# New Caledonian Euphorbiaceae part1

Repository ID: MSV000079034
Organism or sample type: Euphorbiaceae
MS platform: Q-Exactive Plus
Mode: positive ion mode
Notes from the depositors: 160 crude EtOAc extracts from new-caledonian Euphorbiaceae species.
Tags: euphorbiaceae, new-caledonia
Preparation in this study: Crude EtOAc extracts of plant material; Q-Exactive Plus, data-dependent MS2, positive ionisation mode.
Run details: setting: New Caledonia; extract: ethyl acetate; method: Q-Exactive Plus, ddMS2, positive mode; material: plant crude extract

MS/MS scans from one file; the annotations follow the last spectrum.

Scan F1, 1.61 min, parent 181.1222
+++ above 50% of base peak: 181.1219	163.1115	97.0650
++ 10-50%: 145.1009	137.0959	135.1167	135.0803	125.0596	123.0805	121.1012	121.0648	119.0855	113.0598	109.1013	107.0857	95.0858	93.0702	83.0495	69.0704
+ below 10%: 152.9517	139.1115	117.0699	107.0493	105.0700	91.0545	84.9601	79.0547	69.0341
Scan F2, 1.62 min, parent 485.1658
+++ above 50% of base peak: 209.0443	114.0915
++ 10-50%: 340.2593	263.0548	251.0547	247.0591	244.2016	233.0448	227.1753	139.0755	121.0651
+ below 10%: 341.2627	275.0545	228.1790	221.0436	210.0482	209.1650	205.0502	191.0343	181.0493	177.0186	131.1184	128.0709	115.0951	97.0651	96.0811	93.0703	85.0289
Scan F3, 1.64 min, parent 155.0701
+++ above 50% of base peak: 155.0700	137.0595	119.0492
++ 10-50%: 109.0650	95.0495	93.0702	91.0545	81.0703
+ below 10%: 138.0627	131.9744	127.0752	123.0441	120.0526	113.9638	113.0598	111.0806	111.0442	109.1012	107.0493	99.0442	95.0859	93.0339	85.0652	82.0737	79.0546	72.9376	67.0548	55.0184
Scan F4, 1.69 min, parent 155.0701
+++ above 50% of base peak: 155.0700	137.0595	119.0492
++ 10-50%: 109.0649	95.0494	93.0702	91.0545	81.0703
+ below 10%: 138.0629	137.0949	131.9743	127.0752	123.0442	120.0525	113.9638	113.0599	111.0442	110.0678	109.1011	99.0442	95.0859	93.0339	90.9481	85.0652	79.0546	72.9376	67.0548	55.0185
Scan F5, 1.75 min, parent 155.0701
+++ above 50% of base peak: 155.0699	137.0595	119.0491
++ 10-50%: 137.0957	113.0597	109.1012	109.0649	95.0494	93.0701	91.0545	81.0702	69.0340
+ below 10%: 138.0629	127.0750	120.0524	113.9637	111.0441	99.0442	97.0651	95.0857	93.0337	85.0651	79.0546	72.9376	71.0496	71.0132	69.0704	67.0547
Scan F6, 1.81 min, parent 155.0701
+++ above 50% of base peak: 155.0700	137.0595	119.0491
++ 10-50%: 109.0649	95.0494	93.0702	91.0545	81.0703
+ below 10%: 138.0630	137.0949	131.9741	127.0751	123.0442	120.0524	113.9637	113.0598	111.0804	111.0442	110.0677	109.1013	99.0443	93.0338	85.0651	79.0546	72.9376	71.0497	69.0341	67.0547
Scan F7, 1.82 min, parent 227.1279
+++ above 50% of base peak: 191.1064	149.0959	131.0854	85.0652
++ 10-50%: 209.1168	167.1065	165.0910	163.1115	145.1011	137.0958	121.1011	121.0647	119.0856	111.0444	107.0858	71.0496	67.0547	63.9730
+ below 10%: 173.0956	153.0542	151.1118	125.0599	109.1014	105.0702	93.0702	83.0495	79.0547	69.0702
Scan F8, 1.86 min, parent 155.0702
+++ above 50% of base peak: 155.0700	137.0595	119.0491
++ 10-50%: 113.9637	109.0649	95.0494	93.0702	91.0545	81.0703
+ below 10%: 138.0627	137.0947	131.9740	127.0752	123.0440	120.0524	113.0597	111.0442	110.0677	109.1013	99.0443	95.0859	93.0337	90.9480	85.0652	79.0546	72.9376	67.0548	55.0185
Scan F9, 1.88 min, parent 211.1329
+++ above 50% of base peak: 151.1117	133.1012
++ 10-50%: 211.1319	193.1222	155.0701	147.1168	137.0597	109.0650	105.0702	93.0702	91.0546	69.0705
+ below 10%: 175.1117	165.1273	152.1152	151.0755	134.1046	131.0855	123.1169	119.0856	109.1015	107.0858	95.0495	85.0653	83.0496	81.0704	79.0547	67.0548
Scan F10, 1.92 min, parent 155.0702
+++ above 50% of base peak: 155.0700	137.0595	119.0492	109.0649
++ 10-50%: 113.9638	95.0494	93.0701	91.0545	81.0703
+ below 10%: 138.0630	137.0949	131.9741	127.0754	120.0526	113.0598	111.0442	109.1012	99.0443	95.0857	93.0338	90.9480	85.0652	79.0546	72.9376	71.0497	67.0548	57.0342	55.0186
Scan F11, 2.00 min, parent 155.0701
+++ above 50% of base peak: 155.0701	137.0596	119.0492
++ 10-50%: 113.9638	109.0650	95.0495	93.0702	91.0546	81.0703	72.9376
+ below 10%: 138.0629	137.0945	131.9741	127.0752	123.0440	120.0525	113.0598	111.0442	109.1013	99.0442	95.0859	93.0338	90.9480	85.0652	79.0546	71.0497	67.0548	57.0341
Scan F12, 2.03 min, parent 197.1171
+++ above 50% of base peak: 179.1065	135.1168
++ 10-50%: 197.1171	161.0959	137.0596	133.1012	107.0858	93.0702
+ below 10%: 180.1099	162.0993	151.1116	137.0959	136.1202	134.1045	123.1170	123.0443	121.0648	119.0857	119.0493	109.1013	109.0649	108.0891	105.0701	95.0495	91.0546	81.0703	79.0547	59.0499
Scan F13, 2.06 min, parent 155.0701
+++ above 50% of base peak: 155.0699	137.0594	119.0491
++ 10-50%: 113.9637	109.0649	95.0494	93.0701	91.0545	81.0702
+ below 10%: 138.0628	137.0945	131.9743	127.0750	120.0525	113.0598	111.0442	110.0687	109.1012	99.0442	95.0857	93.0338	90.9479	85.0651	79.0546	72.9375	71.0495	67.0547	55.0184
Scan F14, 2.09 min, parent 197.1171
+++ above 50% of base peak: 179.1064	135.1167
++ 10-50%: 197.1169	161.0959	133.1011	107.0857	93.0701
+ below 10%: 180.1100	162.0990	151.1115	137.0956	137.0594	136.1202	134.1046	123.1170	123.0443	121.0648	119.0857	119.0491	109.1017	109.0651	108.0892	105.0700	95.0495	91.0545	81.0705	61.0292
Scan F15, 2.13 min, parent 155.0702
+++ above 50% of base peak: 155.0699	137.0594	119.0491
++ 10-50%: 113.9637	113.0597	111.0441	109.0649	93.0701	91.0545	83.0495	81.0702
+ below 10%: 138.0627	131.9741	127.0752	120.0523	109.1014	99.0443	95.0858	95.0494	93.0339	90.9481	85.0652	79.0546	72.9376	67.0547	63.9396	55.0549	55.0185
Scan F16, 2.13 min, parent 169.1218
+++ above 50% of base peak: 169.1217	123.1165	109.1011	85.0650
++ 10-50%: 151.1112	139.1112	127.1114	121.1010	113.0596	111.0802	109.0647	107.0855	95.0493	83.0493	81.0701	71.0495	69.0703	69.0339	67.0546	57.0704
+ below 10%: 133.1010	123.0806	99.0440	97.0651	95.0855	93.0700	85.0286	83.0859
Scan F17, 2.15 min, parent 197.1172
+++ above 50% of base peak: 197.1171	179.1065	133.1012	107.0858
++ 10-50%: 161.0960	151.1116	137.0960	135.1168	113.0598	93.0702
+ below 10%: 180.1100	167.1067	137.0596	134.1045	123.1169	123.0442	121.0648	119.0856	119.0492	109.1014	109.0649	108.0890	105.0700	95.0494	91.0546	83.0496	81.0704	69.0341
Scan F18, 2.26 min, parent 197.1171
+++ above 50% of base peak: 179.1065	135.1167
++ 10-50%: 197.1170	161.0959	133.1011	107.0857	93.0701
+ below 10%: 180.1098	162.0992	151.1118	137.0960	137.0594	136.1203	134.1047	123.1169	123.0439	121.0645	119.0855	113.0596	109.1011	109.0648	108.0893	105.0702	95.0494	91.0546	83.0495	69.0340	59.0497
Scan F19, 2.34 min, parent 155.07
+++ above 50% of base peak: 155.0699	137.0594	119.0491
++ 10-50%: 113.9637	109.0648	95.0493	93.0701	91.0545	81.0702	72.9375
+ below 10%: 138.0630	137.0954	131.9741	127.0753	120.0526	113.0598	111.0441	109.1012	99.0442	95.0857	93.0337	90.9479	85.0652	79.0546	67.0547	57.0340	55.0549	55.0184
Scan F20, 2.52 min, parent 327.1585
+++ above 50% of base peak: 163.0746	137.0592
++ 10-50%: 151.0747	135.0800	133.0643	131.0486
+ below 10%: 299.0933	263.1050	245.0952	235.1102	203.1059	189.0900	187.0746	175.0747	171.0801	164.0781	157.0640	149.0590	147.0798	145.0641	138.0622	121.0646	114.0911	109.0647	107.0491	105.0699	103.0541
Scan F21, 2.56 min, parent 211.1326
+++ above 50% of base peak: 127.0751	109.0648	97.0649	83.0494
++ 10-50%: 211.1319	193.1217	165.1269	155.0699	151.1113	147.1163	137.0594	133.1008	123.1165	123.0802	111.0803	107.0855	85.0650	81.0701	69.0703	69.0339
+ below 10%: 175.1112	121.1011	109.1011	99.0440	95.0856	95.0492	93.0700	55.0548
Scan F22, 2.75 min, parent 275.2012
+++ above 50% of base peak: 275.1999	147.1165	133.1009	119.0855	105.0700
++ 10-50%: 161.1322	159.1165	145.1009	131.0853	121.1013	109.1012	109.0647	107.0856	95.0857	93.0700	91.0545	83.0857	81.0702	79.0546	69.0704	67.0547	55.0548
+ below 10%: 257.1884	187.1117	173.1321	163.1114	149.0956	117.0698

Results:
F1 (181.1222): Formula C11H16O2, ion [M+H]+. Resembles Dihydroactinidiolide (CC1(C)CCCC2(C)OC(=O)C=C12) but not peak for peak; possibly an isomer.
Fragment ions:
  181.1219 C11H17O2+ (precursor)
  163.1115 C11H15O+ loss of H2O
  125.0596 C7H9O2+ loss of C4H8
  123.0805 C8H11O+ loss of C3H6O
  121.0648 C8H9O+ loss of C3H8O
  119.0855 C9H11+ loss of C2H6O2
  109.1013 C8H13+ loss of C3H4O2
  107.0857 C8H11+ loss of C3H6O2
  107.0493 C7H7O+ loss of C4H10O
  105.0700 C8H9+ loss of C3H8O2
  97.0650 C6H9O+ loss of C5H8O
  95.0858 C7H11+ loss of C4H6O2
  93.0702 C7H9+ loss of C4H8O2
  91.0545 C7H7+ loss of C4H10O2
  79.0547 C6H7+
  69.0704 C5H9+
  69.0341 C4H5O+
F2 (485.1658): No confident match or formula.
F3 (155.0701): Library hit: Terrein; C8H10O3; [M+H]+; CC=CC1=CC(=O)C(O)C1O. Alternative with the same formula: CCCC1CC(=O)C(=O)C1=O.
Fragment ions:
  155.0700 C8H11O3+ (precursor)
  137.0595 C8H9O2+ loss of H2O
  127.0752 C7H11O2+ loss of CO
  119.0492 C8H7O+ loss of 2 H2O
  111.0442 C6H7O2+ loss of C2H4O
  109.0650 C7H9O+ loss of CH2O2
  95.0495 C6H7O+ loss of C2H4O2
  93.0702 C7H9+ loss of CH2O3
  91.0545 C7H7+ loss of CH2O2 + H2O
  81.0703 C6H9+ loss of C2H2O3
  79.0546 C6H7+ loss of C2H4O3
F4 (155.0701): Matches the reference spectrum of Terrein. Formula C8H10O3, ion [M+H]+, structure CC=CC1=CC(=O)C(O)C1O. Ambiguous: CCCC1CC(=O)C(=O)C1=O fits too.
Fragment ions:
  155.0700 C8H11O3+ (precursor)
  137.0595 C8H9O2+ loss of H2O
  127.0752 C7H11O2+ loss of CO
  119.0492 C8H7O+ loss of 2 H2O
  111.0442 C6H7O2+ loss of C2H4O
  109.0649 C7H9O+ loss of CH2O2
  95.0494 C6H7O+ loss of C2H4O2
  93.0702 C7H9+ loss of CH2O3
  91.0545 C7H7+ loss of CH2O2 + H2O
  81.0703 C6H9+ loss of C2H2O3
  79.0546 C6H7+ loss of C2H4O3
F5 (155.0701): Formula C8H10O3, ion [M+H]+. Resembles Terrein (CC=CC1=CC(=O)C(O)C1O) but not peak for peak; possibly an isomer. Ambiguous: CCCC1CC(=O)C(=O)C1=O fits too. (Organic oxygen compounds / Organooxygen compounds).
Fragment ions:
  155.0699 C8H11O3+ (precursor)
  137.0595 C8H9O2+ loss of H2O
  127.0750 C7H11O2+ loss of CO
  119.0491 C8H7O+ loss of 2 H2O
  111.0441 C6H7O2+ loss of C2H4O
  109.0649 C7H9O+ loss of CH2O2
  95.0494 C6H7O+ loss of C2H4O2
  93.0701 C7H9+ loss of CH2O3
  91.0545 C7H7+ loss of CH2O2 + H2O
  81.0702 C6H9+ loss of C2H2O3
  79.0546 C6H7+ loss of C2H4O3
F6 (155.0701): [M+H]+ of C8H10O3. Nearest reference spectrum Terrein, CC=CC1=CC(=O)C(O)C1O; the fit is partial, so an isomer is as likely. Ambiguous: CCCC1CC(=O)C(=O)C1=O fits too.
Fragment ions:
  155.0700 C8H11O3+ (precursor)
  137.0595 C8H9O2+ loss of H2O
  127.0751 C7H11O2+ loss of CO
  119.0491 C8H7O+ loss of 2 H2O
  111.0442 C6H7O2+ loss of C2H4O
  109.0649 C7H9O+ loss of CH2O2
  95.0494 C6H7O+ loss of C2H4O2
  93.0702 C7H9+ loss of CH2O3
  91.0545 C7H7+ loss of CH2O2 + H2O
  81.0703 C6H9+ loss of C2H2O3
  79.0546 C6H7+ loss of C2H4O3
F7 (227.1279): C12H18O4, [M+H]+: 12-hydroxyjasmonic acid or an isomer (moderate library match). O=C(O)CC1CCC(=O)C1CC=CCCO. Compound class: Lipids and lipid-like molecules / Fatty Acyls.
Fragment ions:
  209.1168 C12H17O3+ loss of H2O
  191.1064 C12H15O2+ loss of 2 H2O
  173.0956 C12H13O+ loss of 3 H2O
  167.1065 C10H15O2+ loss of C2H4O2
  165.0910 C10H13O2+ loss of C2H6O2
  163.1115 C11H15O+ loss of CH2O2 + H2O
  149.0959 C10H13O+ loss of C2H6O3
  137.0958 C9H13O+ loss of C3H6O3
  131.0854 C10H11+ loss of C2H8O4
  125.0599 C7H9O2+
  119.0856 C9H11+
  111.0444 C6H7O2+
  105.0702 C8H9+
  93.0702 C7H9+
  85.0652 C5H9O+
  79.0547 C6H7+
  71.0496 C4H7O+
  67.0547 C5H7+
F8 (155.0702): Level 3: C8H10O3 | [M+H]+ | Terrein or isomer | CC=CC1=CC(=O)C(O)C1O Ambiguous: CCCC1CC(=O)C(=O)C1=O fits too. (Organic oxygen compounds / Organooxygen compounds) Co-elutes with F9, which gives this ion as a fragment: possibly formed in the source.
Fragment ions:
  155.0700 C8H11O3+ (precursor)
  137.0595 C8H9O2+ loss of H2O
  127.0752 C7H11O2+ loss of CO
  119.0491 C8H7O+ loss of 2 H2O
  111.0442 C6H7O2+ loss of C2H4O
  109.0649 C7H9O+ loss of CH2O2
  95.0494 C6H7O+ loss of C2H4O2
  93.0702 C7H9+ loss of CH2O3
  91.0545 C7H7+ loss of CH2O2 + H2O
  81.0703 C6H9+ loss of C2H2O3
  79.0546 C6H7+ loss of C2H4O3
F9 (211.1329): Neutral formula C12H18O3 ([M+H]+); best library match Jasmonic acid, SMILES CCC=CCC1C(=O)CCC1CC(=O)O. Class: Fatty Acyls.
Fragment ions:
  211.1319 C12H19O3+ (precursor)
  193.1222 C12H17O2+ loss of H2O
  175.1117 C12H15O+ loss of 2 H2O
  165.1273 C11H17O+ loss of CH2O2
  155.0701 C8H11O3+ from *CC1C(=O)CCC1CC(=O)O
  151.1117 C10H15O+ from *C1CCC(=O)C1CC=CCC
  151.0755 C9H11O2+ loss of C3H8O
  137.0597 C8H9O2+ loss of C4H10O
  131.0855 C10H11+ loss of C2H8O3
  119.0856 C9H11+ loss of C3H8O3
  109.1015 C8H13+
  109.0650 C7H9O+
  107.0858 C8H11+
  105.0702 C8H9+
  95.0495 C6H7O+
  93.0702 C7H9+
  91.0546 C7H7+
  85.0653 C5H9O+
  83.0496 C5H7O+
  81.0704 C6H9+
  79.0547 C6H7+
  69.0705 C5H9+ from *CC=CCC
  67.0548 C5H7+
F10 (155.0702): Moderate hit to Terrein, CC=CC1=CC(=O)C(O)C1O; C8H10O3 as [M+H]+. The formula is firmer than the structure. Ambiguous: CCCC1CC(=O)C(=O)C1=O fits too. (Organic oxygen compounds / Organooxygen compounds) Co-elutes with F9, which gives this ion as a fragment: possibly formed in the source.
Fragment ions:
  155.0700 C8H11O3+ (precursor)
  137.0595 C8H9O2+ loss of H2O
  127.0754 C7H11O2+ loss of CO
  119.0492 C8H7O+ loss of 2 H2O
  111.0442 C6H7O2+ loss of C2H4O
  109.0649 C7H9O+ loss of CH2O2
  95.0494 C6H7O+ loss of C2H4O2
  93.0701 C7H9+ loss of CH2O3
  91.0545 C7H7+ loss of CH2O2 + H2O
  81.0703 C6H9+ loss of C2H2O3
  79.0546 C6H7+ loss of C2H4O3
F11 (155.0701): Formula C8H10O3, ion [M+H]+. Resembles Terrein (CC=CC1=CC(=O)C(O)C1O) but not peak for peak; possibly an isomer. The isomer CCCC1CC(=O)C(=O)C1=O fits about as well.
Fragment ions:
  155.0701 C8H11O3+ (precursor)
  137.0596 C8H9O2+ loss of H2O
  127.0752 C7H11O2+ loss of CO
  119.0492 C8H7O+ loss of 2 H2O
  111.0442 C6H7O2+ loss of C2H4O
  109.0650 C7H9O+ loss of CH2O2
  95.0495 C6H7O+ loss of C2H4O2
  93.0702 C7H9+ loss of CH2O3
  91.0546 C7H7+ loss of CH2O2 + H2O
  81.0703 C6H9+ loss of C2H2O3
  79.0546 C6H7+ loss of C2H4O3
F12 (197.1171): Putatively Loliolide (C11H16O3, [M+H]+): CC1(C)CC(O)CC2(C)OC(=O)C=C12. Belongs to Organoheterocyclic compounds > Benzofurans.
Fragment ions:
  197.1171 C11H17O3+ (precursor)
  179.1065 C11H15O2+ loss of H2O
  161.0959 C11H13O+ loss of 2 H2O
  151.1116 C10H15O+ loss of CH2O2
  137.0959 C9H13O+ loss of C2H4O2
  137.0596 C8H9O2+ loss of C3H8O
  123.0443 C7H7O2+ loss of C4H10O
  121.0648 C8H9O+ loss of C3H8O2
  119.0857 C9H11+ loss of C2H6O3
  119.0493 C8H7O+ loss of C3H10O2
  109.1013 C8H13+ loss of C3H4O3
  109.0649 C7H9O+ loss of C4H8O2
  107.0858 C8H11+ loss of C3H6O3
  105.0701 C8H9+ loss of C3H8O3
  95.0495 C6H7O+
  93.0702 C7H9+
  91.0546 C7H7+
  81.0703 C6H9+
  79.0547 C6H7+
F13 (155.0701): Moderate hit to Terrein, CC=CC1=CC(=O)C(O)C1O; C8H10O3 as [M+H]+. The formula is firmer than the structure. Alternative with the same formula: CCCC1CC(=O)C(=O)C1=O.
Fragment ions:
  155.0699 C8H11O3+ (precursor)
  137.0594 C8H9O2+ loss of H2O
  127.0750 C7H11O2+ loss of CO
  119.0491 C8H7O+ loss of 2 H2O
  111.0442 C6H7O2+ loss of C2H4O
  109.0649 C7H9O+ loss of CH2O2
  95.0494 C6H7O+ loss of C2H4O2
  93.0701 C7H9+ loss of CH2O3
  91.0545 C7H7+ loss of CH2O2 + H2O
  81.0702 C6H9+ loss of C2H2O3
  79.0546 C6H7+ loss of C2H4O3
F14 (197.1171): Loliolide, C11H16O3, [M+H]+, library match (level 2). SMILES CC1(C)CC(O)CC2(C)OC(=O)C=C12. Belongs to Organoheterocyclic compounds > Benzofurans.
Fragment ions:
  197.1169 C11H17O3+ (precursor)
  179.1064 C11H15O2+ loss of H2O
  161.0959 C11H13O+ loss of 2 H2O
  151.1115 C10H15O+ loss of CH2O2
  137.0956 C9H13O+ loss of C2H4O2
  137.0594 C8H9O2+ loss of C3H8O
  123.0443 C7H7O2+ loss of C4H10O
  121.0648 C8H9O+ loss of C3H8O2
  119.0857 C9H11+ loss of C2H6O3
  119.0491 C8H7O+ loss of C3H10O2
  109.1017 C8H13+ loss of C3H4O3
  109.0651 C7H9O+ loss of C4H8O2
  107.0857 C8H11+ loss of C3H6O3
  105.0700 C8H9+ loss of C3H8O3
  95.0495 C6H7O+
  93.0701 C7H9+
  91.0545 C7H7+
  81.0705 C6H9+
F15 (155.0702): [M+H]+ of C8H10O3. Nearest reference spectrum Terrein, C1(C=CC)=CC(=O)C(O)C1O; the fit is partial, so an isomer is as likely. Alternative with the same formula: CCCC1CC(=O)C(=O)C1=O.
Fragment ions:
  155.0699 C8H11O3+ (precursor)
  137.0594 C8H9O2+ loss of H2O
  127.0752 C7H11O2+ loss of CO
  119.0491 C8H7O+ loss of 2 H2O
  111.0441 C6H7O2+ loss of C2H4O
  109.0649 C7H9O+ loss of CH2O2
  95.0494 C6H7O+ loss of C2H4O2
  93.0701 C7H9+ loss of CH2O3
  91.0545 C7H7+ loss of CH2O2 + H2O
  81.0702 C6H9+ loss of C2H2O3
  79.0546 C6H7+ loss of C2H4O3
F16 (169.1218): No confident match or formula.
F17 (197.1172): Neutral formula C11H16O3 ([M+H]+); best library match Loliolide, SMILES C1(=O)C=C2C(C)(C)CC(O)CC2(C)O1.
Fragment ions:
  197.1171 C11H17O3+ (precursor)
  179.1065 C11H15O2+ loss of H2O
  161.0960 C11H13O+ loss of 2 H2O
  151.1116 C10H15O+ loss of CH2O2
  137.0960 C9H13O+ loss of C2H4O2
  137.0596 C8H9O2+ loss of C3H8O
  123.0442 C7H7O2+ loss of C4H10O
  121.0648 C8H9O+ loss of C3H8O2
  119.0856 C9H11+ loss of C2H6O3
  119.0492 C8H7O+ loss of C3H10O2
  113.0598 C6H9O2+ loss of C5H8O
  109.1014 C8H13+ loss of C3H4O3
  109.0649 C7H9O+ loss of C4H8O2
  107.0858 C8H11+ loss of C3H6O3
  105.0700 C8H9+ loss of C3H8O3
  95.0494 C6H7O+
  93.0702 C7H9+
  91.0546 C7H7+
  83.0496 C5H7O+
  81.0704 C6H9+
F18 (197.1171): Loliolide, C11H16O3, [M+H]+, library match (level 2). SMILES CC1(C)CC(O)CC2(C)OC(=O)C=C12. Compound class: Organoheterocyclic compounds > Benzofurans.
Fragment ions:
  197.1170 C11H17O3+ (precursor)
  179.1065 C11H15O2+ loss of H2O
  161.0959 C11H13O+ loss of 2 H2O
  151.1118 C10H15O+ loss of CH2O2
  137.0960 C9H13O+ loss of C2H4O2
  137.0594 C8H9O2+ loss of C3H8O
  123.0439 C7H7O2+ loss of C4H10O
  121.0645 C8H9O+ loss of C3H8O2
  119.0855 C9H11+ loss of C2H6O3
  113.0596 C6H9O2+ loss of C5H8O
  109.1011 C8H13+ loss of C3H4O3
  109.0648 C7H9O+ loss of C4H8O2
  107.0857 C8H11+ loss of C3H6O3
  105.0702 C8H9+ loss of C3H8O3
  95.0494 C6H7O+
  93.0701 C7H9+
  91.0546 C7H7+
  83.0495 C5H7O+
F19 (155.0700): Level 3: C8H10O3 | [M+H]+ | Terrein or isomer | CC=CC1=CC(=O)C(O)C1O The isomer CCCC1CC(=O)C(=O)C1=O fits about as well.
Fragment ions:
  155.0699 C8H11O3+ (precursor)
  137.0594 C8H9O2+ loss of H2O
  127.0753 C7H11O2+ loss of CO
  119.0491 C8H7O+ loss of 2 H2O
  111.0441 C6H7O2+ loss of C2H4O
  109.0648 C7H9O+ loss of CH2O2
  95.0493 C6H7O+ loss of C2H4O2
  93.0701 C7H9+ loss of CH2O3
  91.0545 C7H7+ loss of CH2O2 + H2O
  81.0702 C6H9+ loss of C2H2O3
  79.0546 C6H7+ loss of C2H4O3
F20 (327.1585): Level 2: Secoisolariciresinol | C20H26O6 | [M+H-2H2O]+ | COc1cc(CC(CO)C(CO)Cc2ccc(O)c(OC)c2)ccc1O.
Fragment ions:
  263.1050 C18H15O2+ loss of C2H8O2
  245.0952 C18H13O+ loss of C2H10O3
  235.1102 C17H15O+ loss of C3H8O3
  203.1059 C13H15O2+
  189.0900 C12H13O2+
  187.0746 C12H11O2+
  175.0747 C11H11O2+
  171.0801 C12H11O+
  163.0746 C10H11O2+
  157.0640 C11H9O+
  151.0747 C9H11O2+
  149.0590 C9H9O2+
  147.0798 C10H11O+
  145.0641 C10H9O+
  137.0592 C8H9O2+ from *Cc1ccc(O)c(OC)c1
  135.0800 C9H11O+
  133.0643 C9H9O+
  131.0486 C9H7O+
  121.0646 C8H9O+
  109.0647 C7H9O+
  107.0491 C7H7O+ hydroxybenzyl
  105.0699 C8H9+
  103.0541 C8H7+
F21 (211.1326): Not annotated.
F22 (275.2012): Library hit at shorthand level: FA 18:4;O | C18H28O3 | [M+H-H2O]+. Class: fatty acid.
Fragment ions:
  275.1999 C18H27O2+ (precursor)
  257.1884 C18H25O+ loss of H2O
  173.1321 C13H17+
  163.1114 C11H15O+
  161.1322 C12H17+
  149.0956 C10H13O+
  131.0853 C10H11+
  119.0855 C9H11+
  117.0698 C9H9+
  109.1012 C8H13+
  109.0647 C7H9O+
  107.0856 C8H11+
  105.0700 C8H9+
  95.0857 C7H11+
  93.0700 C7H9+
  91.0545 C7H7+
  83.0857 C6H11+
  81.0702 C6H9+
  79.0546 C6H7+
  69.0704 C5H9+
  67.0547 C5H7+
  55.0548 C4H7+
